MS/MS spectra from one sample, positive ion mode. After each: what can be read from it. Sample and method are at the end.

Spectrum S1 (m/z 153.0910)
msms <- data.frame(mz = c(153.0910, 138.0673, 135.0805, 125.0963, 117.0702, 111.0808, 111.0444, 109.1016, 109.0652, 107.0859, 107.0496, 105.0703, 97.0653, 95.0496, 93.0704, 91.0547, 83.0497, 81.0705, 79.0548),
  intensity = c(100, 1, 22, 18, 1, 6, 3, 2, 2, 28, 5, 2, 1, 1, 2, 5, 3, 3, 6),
  annotation = c("C9H13O2+ (precursor)", NA, "C9H11O+ (H2O lost)", "C8H13O+ (CO lost)", NA, "C7H11O+ (C2H2O lost)", "C6H7O2+ (C3H6 lost)", "C8H13+ (CO2 lost)", "C7H9O+ (C2H4O lost)", "C8H11+ (CH2O2 lost)", "C7H7O+ (C2H6O lost)", "C8H9+ (CH4O2 lost)", "C6H9O+ (C3H4O lost)", "C6H7O+ (C3H6O lost)", "C7H9+ (C2H4O2 lost)", "C7H7+ (C2H6O2 lost)", "C5H7O+ (C4H6O lost)", "C6H9+ (C3H4O2 lost)", "C6H7+ (C3H6O2 lost)"))
Call: The ion is C9H13O2+. RT = 8.1 min

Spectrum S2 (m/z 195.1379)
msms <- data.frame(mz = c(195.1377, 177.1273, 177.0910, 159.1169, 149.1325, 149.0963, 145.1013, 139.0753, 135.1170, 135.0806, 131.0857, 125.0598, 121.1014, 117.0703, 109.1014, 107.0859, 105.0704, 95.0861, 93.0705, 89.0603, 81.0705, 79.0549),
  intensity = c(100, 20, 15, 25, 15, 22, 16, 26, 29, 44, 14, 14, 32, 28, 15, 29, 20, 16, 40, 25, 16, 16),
  annotation = c("C12H19O2+ (precursor)", "C12H17O+ (H2O lost)", NA, "C12H15+ (2 H2O lost)", "C11H17+ (CH2O2 lost)", "C10H13O+ (C2H6O lost)", "C11H13+ (CH6O2 lost)", "C8H11O2+ (C4H8 lost)", "C10H15+ (C2H4O2 lost)", "C9H11O+ (C3H8O lost)", "C10H11+ (C2H8O2 lost)", "C7H9O2+ (C5H10 lost)", "C9H13+ (C3H6O2 lost)", "C9H9+ (C3H10O2 lost)", "C8H13+ (C4H6O2 lost)", "C8H11+ (C4H8O2 lost)", "C8H9+ (C4H10O2 lost)", "C7H11+ (C5H8O2 lost)", "C7H9+ (C5H10O2 lost)", NA, "C6H9+ (C6H10O2 lost)", "C6H7+ (C6H12O2 lost)"))
Call: The ion is C12H19O2+. RT = 8.6 min

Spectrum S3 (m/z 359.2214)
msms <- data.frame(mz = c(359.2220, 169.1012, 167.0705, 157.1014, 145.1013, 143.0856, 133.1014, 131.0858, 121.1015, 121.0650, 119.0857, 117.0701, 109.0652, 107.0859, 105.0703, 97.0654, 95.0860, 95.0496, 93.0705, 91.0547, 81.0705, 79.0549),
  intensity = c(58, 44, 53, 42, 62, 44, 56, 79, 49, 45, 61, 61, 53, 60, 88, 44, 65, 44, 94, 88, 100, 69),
  annotation = c("C22H31O4+ (precursor)", "C13H13+ (C9H18O4 lost)", "C9H11O3+ (C13H20O lost)", "C12H13+", "C11H13+", "C11H11+", "C10H13+", "C10H11+", "C9H13+", "C8H9O+", "C9H11+", "C9H9+", "C7H9O+", "C8H11+", "C8H9+", "C6H9O+", "C7H11+", "C6H7O+", "C7H9+", "C7H7+", "C6H9+", "C6H7+"))
Call: Likely formula C22H30O4 ([M+H]+, ion C22H31O4+). RT = 8.1 min.
Ranked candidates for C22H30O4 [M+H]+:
Canrenoic acid, CC12CCC(=O)C=C1C=CC1C2CCC2(C)C1CCC2(O)CCC(=O)O: 0.24
13-epi-13-J4-NeuroP, CCC1C(=O)C=CC1C=CC(O)CC=CCC=CCC=CCCC(=O)O: 0.04
other: 0.72

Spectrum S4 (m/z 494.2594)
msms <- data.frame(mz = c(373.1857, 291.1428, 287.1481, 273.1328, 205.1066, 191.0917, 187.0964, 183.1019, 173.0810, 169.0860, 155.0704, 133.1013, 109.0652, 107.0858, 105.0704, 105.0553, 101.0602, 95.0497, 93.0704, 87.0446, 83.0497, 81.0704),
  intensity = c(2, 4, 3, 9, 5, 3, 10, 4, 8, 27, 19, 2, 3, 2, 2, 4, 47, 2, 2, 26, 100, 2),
  annotation = c(NA, NA, NA, "C13H21O6+", "C9H17O5+", NA, "C9H15O4+", "C10H15O3+", "C8H13O4+", "C9H13O3+", "C8H11O3+", NA, NA, NA, NA, "C4H9O3+", "C5H9O2+", NA, NA, "C4H7O2+", "C5H7O+", NA))
Call: Likely formula C22H36O11 ([M+NH4]+, ion C22H40NO11+). Likely class: Carboxylic acids and derivatives. RT = 8.3 min

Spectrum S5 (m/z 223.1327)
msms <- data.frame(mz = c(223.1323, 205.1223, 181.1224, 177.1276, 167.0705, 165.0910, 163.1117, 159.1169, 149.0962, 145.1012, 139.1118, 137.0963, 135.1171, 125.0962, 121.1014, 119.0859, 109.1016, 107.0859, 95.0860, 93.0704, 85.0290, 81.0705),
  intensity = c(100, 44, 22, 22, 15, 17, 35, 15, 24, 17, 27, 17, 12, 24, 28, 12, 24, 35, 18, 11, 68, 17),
  annotation = c("C13H19O3+ (precursor)", "C13H17O2+ (H2O lost)", "C11H17O2+ (C2H2O lost)", "C12H17O+ (CH2O2 lost)", "C9H11O3+ (C4H8 lost)", "C10H13O2+ (C3H6O lost)", "C11H15O+ (C2H4O2 lost)", "C12H15+ (CH2O2 + H2O lost)", "C10H13O+ (C3H6O2 lost)", "C11H13+ (C2H6O3 lost)", "C9H15O+ (C4H4O2 lost)", "C9H13O+ (C4H6O2 lost)", "C10H15+ (C3H4O3 lost)", "C8H13O+ (C5H6O2 lost)", "C9H13+ (C4H6O3 lost)", "C9H11+ (C4H8O3 lost)", "C8H13+ (C5H6O3 lost)", "C8H11+ (C5H8O3 lost)", "C7H11+ (C6H8O3 lost)", "C7H9+ (C6H10O3 lost)", "C4H5O2+ (C9H14O lost)", "C6H9+ (C7H10O3 lost)"))
Call: The ion is C13H19O3+. RT = 8.2 min

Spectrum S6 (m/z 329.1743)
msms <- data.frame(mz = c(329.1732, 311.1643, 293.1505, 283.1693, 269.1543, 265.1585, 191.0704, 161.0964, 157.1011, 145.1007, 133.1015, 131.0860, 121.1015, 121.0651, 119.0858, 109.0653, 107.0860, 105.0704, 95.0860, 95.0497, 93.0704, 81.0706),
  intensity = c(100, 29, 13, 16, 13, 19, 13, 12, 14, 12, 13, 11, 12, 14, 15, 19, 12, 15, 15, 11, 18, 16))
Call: Unknown. RT = 8.5 min

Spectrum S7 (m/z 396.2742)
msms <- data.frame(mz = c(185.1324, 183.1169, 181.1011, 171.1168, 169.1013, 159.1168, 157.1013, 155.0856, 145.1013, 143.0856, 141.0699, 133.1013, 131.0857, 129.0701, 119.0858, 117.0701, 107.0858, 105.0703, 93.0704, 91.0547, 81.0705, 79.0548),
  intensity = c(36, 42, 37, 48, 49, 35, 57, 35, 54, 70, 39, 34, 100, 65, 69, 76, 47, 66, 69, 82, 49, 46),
  annotation = c("C14H17+", "C14H15+", "C14H13+", "C13H15+", "C13H13+", "C12H15+", "C12H13+", "C12H11+", "C11H13+", "C11H11+", "C11H9+", "C10H13+", "C10H11+", "C10H9+", "C9H11+", "C9H9+", "C8H11+", "C8H9+", "C7H9+", "C7H7+", "C6H9+", "C6H7+"))
Call: The ion is C22H38NO5+. RT = 8.3 min

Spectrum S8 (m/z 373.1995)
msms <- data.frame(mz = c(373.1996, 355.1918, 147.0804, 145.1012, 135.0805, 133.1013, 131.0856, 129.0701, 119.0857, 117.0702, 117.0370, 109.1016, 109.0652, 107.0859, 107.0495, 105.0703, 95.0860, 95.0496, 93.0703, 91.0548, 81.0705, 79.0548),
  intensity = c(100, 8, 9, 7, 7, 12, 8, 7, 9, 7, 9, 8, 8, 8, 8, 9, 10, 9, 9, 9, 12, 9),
  annotation = c("C22H29O5+ (precursor)", NA, "C10H11O+", "C11H13+", "C9H11O+", "C10H13+", "C10H11+", "C10H9+", "C9H11+", "C9H9+", NA, NA, "C7H9O+", "C8H11+", "C7H7O+", "C8H9+", "C7H11+", "C6H7O+", "C7H9+", "C7H7+", "C6H9+", "C6H7+"))
Call: Level 3: related to the [M+H]+ ion of Canrenoic acid, CC12CCC(=O)C=C1C=CC1C2CCC2(C)C1CCC2(O)CCC(=O)O, with +O -H2 (+13.9793 Da). So [M+H]+ of C22H28O5. The formula is firmer than the structure. RT = 8.4 min

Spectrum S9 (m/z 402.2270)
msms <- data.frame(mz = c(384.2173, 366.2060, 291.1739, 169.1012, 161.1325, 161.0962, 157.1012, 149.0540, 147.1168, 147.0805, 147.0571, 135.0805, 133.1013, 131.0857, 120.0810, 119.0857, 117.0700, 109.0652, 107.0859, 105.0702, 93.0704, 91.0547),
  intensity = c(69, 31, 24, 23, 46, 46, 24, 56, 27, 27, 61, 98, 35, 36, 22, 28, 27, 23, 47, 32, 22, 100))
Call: No confident match or formula. RT = 8.2 min

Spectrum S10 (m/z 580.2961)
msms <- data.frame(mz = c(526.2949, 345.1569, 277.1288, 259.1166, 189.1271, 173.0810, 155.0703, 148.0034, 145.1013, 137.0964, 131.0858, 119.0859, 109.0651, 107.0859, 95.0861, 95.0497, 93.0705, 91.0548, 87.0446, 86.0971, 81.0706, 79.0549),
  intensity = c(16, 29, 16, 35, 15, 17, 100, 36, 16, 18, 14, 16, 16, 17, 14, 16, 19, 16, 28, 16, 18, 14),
  annotation = c(NA, NA, "C12H21O7+", NA, "C13H17O+", "C8H13O4+", "C8H11O3+", NA, "C11H13+", "C9H13O+", "C10H11+", "C9H11+", "C7H9O+", "C8H11+", "C7H11+", "C6H7O+", "C7H9+", "C7H7+", "C4H7O2+", NA, "C6H9+", "C6H7+"))
Call: The ion is C26H46NO13+. RT = 8.0 min

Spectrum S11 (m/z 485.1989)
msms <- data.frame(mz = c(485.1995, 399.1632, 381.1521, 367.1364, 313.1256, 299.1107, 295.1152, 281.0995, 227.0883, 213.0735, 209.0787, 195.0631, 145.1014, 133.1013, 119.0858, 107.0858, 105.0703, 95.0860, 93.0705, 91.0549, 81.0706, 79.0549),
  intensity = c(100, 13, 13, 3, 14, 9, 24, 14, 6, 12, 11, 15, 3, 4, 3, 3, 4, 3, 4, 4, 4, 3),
  annotation = c("C21H34NaO11+ (precursor)", "C17H28NaO9+ (C4H6O2 lost)", "C17H26NaO8+ (C4H8O3 lost)", "C16H24NaO8+ (C5H10O3 lost)", "C13H22NaO7+ (C8H12O4 lost)", "C12H20NaO7+ (C9H14O4 lost)", "C13H20NaO6+ (C8H14O5 lost)", "C12H18NaO6+", "C9H16NaO5+", "C8H14NaO5+", "C9H14NaO4+", "C8H12NaO4+", "C11H13+", "C10H13+", "C9H11+", "C8H11+", "C8H9+", "C7H11+", "C7H9+", "C7H7+", "C6H9+", "C6H7+"))
Call: Likely formula C21H34O11 ([M+Na]+, ion C21H34NaO11+). Likely class: Carboxylic acids and derivatives. RT = 7.9 min.
Ranked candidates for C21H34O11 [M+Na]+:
COC(=O)CC(C)OC(=O)CC(C)OC(=O)CC(C)OC(=O)CC(C)OC(=O)CC(C)O (in silico): 0.13
other: 0.87

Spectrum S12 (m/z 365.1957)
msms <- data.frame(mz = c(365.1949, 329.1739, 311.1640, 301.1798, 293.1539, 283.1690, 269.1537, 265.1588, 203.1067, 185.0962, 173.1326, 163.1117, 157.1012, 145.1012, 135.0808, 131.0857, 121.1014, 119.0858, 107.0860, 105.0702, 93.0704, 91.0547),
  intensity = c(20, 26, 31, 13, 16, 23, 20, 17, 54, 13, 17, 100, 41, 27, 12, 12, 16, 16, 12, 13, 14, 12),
  annotation = c("C20H29O6+ (precursor)", NA, "C20H23O3+ (3 H2O lost)", "C19H25O3+ (CH2O2 + H2O lost)", "C20H21O2+ (H8O4 lost)", "C19H23O2+ (CH6O4 lost)", "C18H21O2+ (C2H8O4 lost)", "C19H21O+ (CH8O5 lost)", "C13H15O2+ (C7H14O4 lost)", "C13H13O+ (C7H16O5 lost)", "C13H17+ (C7H12O6 lost)", "C11H15O+", "C12H13+", "C11H13+", "C9H11O+", "C10H11+", "C9H13+", "C9H11+", "C8H11+", "C8H9+", "C7H9+", "C7H7+"))
Call: Likely formula C20H28O6 ([M+H]+, ion C20H29O6+). RT = 8.3 min

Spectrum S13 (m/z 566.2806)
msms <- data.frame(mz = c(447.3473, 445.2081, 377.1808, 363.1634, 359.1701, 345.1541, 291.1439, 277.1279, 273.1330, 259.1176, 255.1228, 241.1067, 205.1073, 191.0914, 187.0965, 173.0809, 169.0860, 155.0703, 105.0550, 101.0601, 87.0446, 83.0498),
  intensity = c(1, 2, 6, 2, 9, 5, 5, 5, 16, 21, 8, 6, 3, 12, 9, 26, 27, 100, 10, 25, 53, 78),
  annotation = c(NA, NA, "C17H29O9+ (C8H15NO4 lost)", NA, "C17H27O8+", "C16H25O8+", "C13H23O7+", "C12H21O7+", "C13H21O6+", "C12H19O6+", "C13H19O5+", "C12H17O5+", NA, "C8H15O5+", "C9H15O4+", "C8H13O4+", "C9H13O3+", "C8H11O3+", "C4H9O3+", "C5H9O2+", "C4H7O2+", "C5H7O+"))
Call: Likely formula C25H40O13 ([M+NH4]+, ion C25H44NO13+). Likely class: Carboxylic acids and derivatives. RT = 8.5 min

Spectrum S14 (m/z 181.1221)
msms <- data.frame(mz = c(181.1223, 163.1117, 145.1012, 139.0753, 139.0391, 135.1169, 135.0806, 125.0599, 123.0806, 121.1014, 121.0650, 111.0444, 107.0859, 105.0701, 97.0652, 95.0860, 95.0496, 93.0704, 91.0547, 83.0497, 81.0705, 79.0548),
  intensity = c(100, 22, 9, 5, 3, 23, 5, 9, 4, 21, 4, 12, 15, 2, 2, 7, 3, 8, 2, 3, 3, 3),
  annotation = c("C11H17O2+ (precursor)", "C11H15O+ (H2O lost)", "C11H13+ (2 H2O lost)", "C8H11O2+ (C3H6 lost)", NA, "C10H15+ (CH2O2 lost)", NA, "C7H9O2+ (C4H8 lost)", "C8H11O+ (C3H6O lost)", "C9H13+ (C2H4O2 lost)", "C8H9O+ (C3H8O lost)", "C6H7O2+ (C5H10 lost)", "C8H11+ (C3H6O2 lost)", "C8H9+ (C3H8O2 lost)", "C6H9O+ (C5H8O lost)", "C7H11+ (C4H6O2 lost)", NA, "C7H9+ (C4H8O2 lost)", "C7H7+ (C4H10O2 lost)", NA, "C6H9+ (C5H8O2 lost)", "C6H7+ (C5H10O2 lost)"))
Call: Tentative: Dihydroactinidiolide (C11H16O2, [M+H]+), CC1(C)CCCC2(C)OC(=O)C=C12, or a close isomer. Compound class: Benzofurans. RT = 8.0 min

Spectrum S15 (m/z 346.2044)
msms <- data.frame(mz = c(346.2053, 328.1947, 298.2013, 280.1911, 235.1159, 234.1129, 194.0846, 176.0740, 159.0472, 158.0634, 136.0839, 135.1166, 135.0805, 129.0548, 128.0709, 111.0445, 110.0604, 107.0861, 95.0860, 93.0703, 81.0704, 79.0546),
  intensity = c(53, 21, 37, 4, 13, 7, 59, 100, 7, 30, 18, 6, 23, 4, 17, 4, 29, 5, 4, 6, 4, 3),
  annotation = c("C17H32NO4S+ (precursor)", "C17H30NO3S+ (H2O lost)", "C16H28NO4+ (CH4S lost)", NA, "C14H19OS+ (C3H13NO3 lost)", NA, "C7H16NO3S+ (C10H16O lost)", "C7H14NO2S+ (C10H18O2 lost)", "C7H11O2S+ (C10H21NO2 lost)", "C7H12NOS+ (C10H20O3 lost)", NA, "C10H15+", "C9H11O+", "C6H9O3+", "C6H10NO2+", "C6H7O2+", "C6H8NO+", "C8H11+", NA, "C7H9+", NA, NA))
Call: Ion formula probably C17H32NO4S+. RT = 8.0 min

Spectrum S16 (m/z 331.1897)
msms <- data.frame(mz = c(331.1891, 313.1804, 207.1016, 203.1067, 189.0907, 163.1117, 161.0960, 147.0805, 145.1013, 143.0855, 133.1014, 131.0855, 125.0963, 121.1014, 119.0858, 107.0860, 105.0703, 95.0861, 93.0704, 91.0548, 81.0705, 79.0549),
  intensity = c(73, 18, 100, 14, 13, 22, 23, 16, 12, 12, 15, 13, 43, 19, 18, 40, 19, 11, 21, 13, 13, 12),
  annotation = c("C20H27O4+ (precursor)", "C20H25O3+ (H2O lost)", "C12H15O3+ (C8H12O lost)", "C13H15O2+ (C7H12O2 lost)", "C12H13O2+ (C8H14O2 lost)", "C11H15O+ (C9H12O3 lost)", "C11H13O+ (C9H14O3 lost)", "C10H11O+ (C10H16O3 lost)", "C11H13+ (C9H14O4 lost)", "C11H11+ (C9H16O4 lost)", "C10H13+ (C10H14O4 lost)", "C10H11+", "C8H13O+", "C9H13+", "C9H11+", "C8H11+", "C8H9+", "C7H11+", "C7H9+", "C7H7+", "C6H9+", "C6H7+"))
Call: The ion is C20H27O4+. RT = 8.0 min

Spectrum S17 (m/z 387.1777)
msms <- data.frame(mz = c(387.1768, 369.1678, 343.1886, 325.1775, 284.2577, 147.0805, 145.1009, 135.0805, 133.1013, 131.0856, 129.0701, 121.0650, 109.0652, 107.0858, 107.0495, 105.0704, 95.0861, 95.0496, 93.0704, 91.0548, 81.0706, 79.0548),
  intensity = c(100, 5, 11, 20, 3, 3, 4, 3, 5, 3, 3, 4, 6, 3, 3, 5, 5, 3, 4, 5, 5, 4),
  annotation = c("C20H28NaO6+ (precursor)", "C20H26NaO5+ (H2O lost)", "C19H28NaO4+ (CO2 lost)", "C19H26NaO3+ (CH2O3 lost)", NA, "C10H11O+", "C11H13+", "C9H11O+", "C10H13+", "C10H11+", "C10H9+", "C8H9O+", "C7H9O+", "C8H11+", "C7H7O+", "C8H9+", "C7H11+", "C6H7O+", "C7H9+", "C7H7+", "C6H9+", "C6H7+"))
Call: Likely formula C20H28O6 ([M+Na]+, ion C20H28NaO6+). RT = 8.3 min

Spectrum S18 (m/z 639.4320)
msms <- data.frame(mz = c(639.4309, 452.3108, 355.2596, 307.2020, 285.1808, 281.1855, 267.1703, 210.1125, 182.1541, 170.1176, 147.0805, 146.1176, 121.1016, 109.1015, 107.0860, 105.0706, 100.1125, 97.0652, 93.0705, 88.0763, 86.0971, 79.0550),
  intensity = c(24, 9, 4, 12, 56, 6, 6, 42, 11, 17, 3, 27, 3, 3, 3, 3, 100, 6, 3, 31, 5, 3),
  annotation = c("C33H59N4O8+ (precursor)", NA, NA, "C17H27N2O3+", "C14H25N2O4+", "C15H25N2O3+", "C14H23N2O3+", "C11H16NO3+", "C11H20NO+", "C9H16NO2+", NA, "C7H16NO2+", NA, NA, NA, NA, "C6H14N+", "C6H9O+", NA, "C4H10NO+", "C5H12N+", NA))
Call: Likely formula C33H58N4O8 ([M+H]+, ion C33H59N4O8+). Likely class: Peptidomimetics. RT = 8.5 min

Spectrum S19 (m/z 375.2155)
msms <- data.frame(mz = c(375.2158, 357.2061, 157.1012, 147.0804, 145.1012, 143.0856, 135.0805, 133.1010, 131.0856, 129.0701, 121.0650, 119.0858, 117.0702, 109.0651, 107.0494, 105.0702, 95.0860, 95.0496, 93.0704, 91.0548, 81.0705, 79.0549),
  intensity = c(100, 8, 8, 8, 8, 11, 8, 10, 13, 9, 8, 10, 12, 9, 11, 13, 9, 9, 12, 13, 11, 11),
  annotation = c("C22H31O5+ (precursor)", "C22H29O4+ (H2O lost)", "C12H13+", "C10H11O+", "C11H13+", "C11H11+", "C9H11O+", "C10H13+", "C10H11+", "C10H9+", "C8H9O+", "C9H11+", "C9H9+", "C7H9O+", "C7H7O+", "C8H9+", "C7H11+", "C6H7O+", "C7H9+", "C7H7+", "C6H9+", "C6H7+"))
Call: Level 3: related to the [M+H]+ ion of Bufarenogin, CC12CCC(O)CC1CCC1C2C(=O)C(O)C2(C)C(c3ccc(=O)oc3)CCC12O, with -C2H2O (-42.0106 Da). Formula C22H30O5, [M+H]+. The formula is firmer than the structure. RT = 8.2 min

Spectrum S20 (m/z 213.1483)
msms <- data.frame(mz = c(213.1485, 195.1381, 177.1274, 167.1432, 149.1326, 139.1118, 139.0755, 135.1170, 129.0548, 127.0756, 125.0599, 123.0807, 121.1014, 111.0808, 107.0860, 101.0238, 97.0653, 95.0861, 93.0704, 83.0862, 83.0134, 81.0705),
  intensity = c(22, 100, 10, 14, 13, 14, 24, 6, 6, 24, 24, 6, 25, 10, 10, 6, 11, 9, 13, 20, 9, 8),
  annotation = c("C12H21O3+ (precursor)", "C12H19O2+ (H2O lost)", "C12H17O+ (2 H2O lost)", NA, NA, "C9H15O+ (C3H6O2 lost)", "C8H11O2+ (C4H10O lost)", "C10H15+ (C2H6O3 lost)", "C6H9O3+ (C6H12 lost)", "C7H11O2+ (C5H10O lost)", "C7H9O2+ (C5H12O lost)", "C8H11O+ (C4H10O2 lost)", "C9H13+ (C3H8O3 lost)", "C7H11O+ (C5H10O2 lost)", "C8H11+ (C4H10O3 lost)", NA, "C6H9O+ (C6H12O2 lost)", "C7H11+ (C5H10O3 lost)", "C7H9+ (C5H12O3 lost)", "C6H11+ (C6H10O3 lost)", NA, "C6H9+ (C6H12O3 lost)"))
Call: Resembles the [M+H-H2O]+ spectrum of 3-hydroxylauric acid (CCCCCCCCCC(O)CC(=O)O, m/z 199.1693); the precursor differs by +O -H2. Ion formula C12H21O3+. The formula is firmer than the structure. RT = 8.5 min

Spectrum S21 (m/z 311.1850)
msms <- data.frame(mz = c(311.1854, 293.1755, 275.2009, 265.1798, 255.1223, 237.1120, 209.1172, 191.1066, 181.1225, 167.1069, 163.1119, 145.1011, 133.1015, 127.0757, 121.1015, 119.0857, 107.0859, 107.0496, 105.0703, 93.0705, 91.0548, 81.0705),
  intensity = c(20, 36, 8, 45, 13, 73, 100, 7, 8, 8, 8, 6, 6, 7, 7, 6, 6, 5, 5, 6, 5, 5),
  annotation = c("C17H27O5+ (precursor)", "C17H25O4+ (H2O lost)", NA, "C16H25O3+ (CH2O2 lost)", "C13H19O5+ (C4H8 lost)", "C13H17O4+ (C4H10O lost)", "C12H17O3+ (C5H10O2 lost)", "C12H15O2+ (C5H12O3 lost)", "C11H17O2+ (C6H10O3 lost)", "C10H15O2+ (C7H12O3 lost)", "C11H15O+ (C6H12O4 lost)", "C11H13+ (C6H14O5 lost)", "C10H13+ (C7H14O5 lost)", "C7H11O2+ (C10H16O3 lost)", "C9H13+ (C8H14O5 lost)", "C9H11+ (C8H16O5 lost)", "C8H11+", "C7H7O+", "C8H9+", "C7H9+", "C7H7+", "C6H9+"))
Call: The ion is C17H27O5+. RT = 8.4 min

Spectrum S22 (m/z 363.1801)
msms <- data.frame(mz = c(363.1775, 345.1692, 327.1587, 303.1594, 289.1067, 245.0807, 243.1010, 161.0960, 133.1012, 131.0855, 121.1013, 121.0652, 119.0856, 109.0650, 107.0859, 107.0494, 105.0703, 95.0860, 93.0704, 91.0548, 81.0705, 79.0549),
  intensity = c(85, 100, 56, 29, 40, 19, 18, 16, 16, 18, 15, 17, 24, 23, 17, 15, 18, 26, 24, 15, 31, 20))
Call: No annotation. RT = 8.0 min

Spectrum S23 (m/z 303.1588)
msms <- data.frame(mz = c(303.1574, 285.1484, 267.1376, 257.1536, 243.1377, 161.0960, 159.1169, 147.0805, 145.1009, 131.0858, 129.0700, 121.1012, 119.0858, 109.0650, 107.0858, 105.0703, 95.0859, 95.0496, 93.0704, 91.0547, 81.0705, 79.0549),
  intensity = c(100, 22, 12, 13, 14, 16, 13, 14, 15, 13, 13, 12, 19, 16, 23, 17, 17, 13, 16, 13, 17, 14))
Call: Not annotated. RT = 8.0 min

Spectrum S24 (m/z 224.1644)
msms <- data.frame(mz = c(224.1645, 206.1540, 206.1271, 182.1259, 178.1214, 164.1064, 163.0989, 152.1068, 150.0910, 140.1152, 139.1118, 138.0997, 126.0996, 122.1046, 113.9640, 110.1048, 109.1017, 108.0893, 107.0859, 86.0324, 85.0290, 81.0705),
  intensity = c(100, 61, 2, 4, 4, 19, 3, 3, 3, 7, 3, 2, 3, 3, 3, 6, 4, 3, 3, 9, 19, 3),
  annotation = c("C13H22NO2+ (precursor)", "C13H20NO+ (H2O lost)", NA, NA, NA, "C10H14NO+ (C3H8O lost)", NA, "C9H14NO+ (C4H8O lost)", "C9H12NO+ (C4H10O lost)", NA, "C9H15O+ (C4H7NO lost)", NA, NA, NA, NA, NA, "C8H13+ (C5H9NO2 lost)", NA, "C8H11+ (C5H11NO2 lost)", NA, "C4H5O2+ (C9H17N lost)", "C6H9+ (C7H13NO2 lost)"))
Call: The ion is C13H22NO2+. RT = 7.9 min

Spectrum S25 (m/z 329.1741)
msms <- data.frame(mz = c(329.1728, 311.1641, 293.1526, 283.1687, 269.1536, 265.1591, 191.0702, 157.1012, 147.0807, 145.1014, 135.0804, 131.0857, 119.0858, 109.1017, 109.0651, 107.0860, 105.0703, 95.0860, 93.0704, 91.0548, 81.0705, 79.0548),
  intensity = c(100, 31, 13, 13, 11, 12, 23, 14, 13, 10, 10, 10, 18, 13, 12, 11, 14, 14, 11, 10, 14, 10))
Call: Unassigned. RT = 8.4 min

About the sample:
Source given for the study: environmental samples
Instrument: Q Exactive
Method: DDA acquisition, positive mode
Material: seawater dissolved organic matter
Study: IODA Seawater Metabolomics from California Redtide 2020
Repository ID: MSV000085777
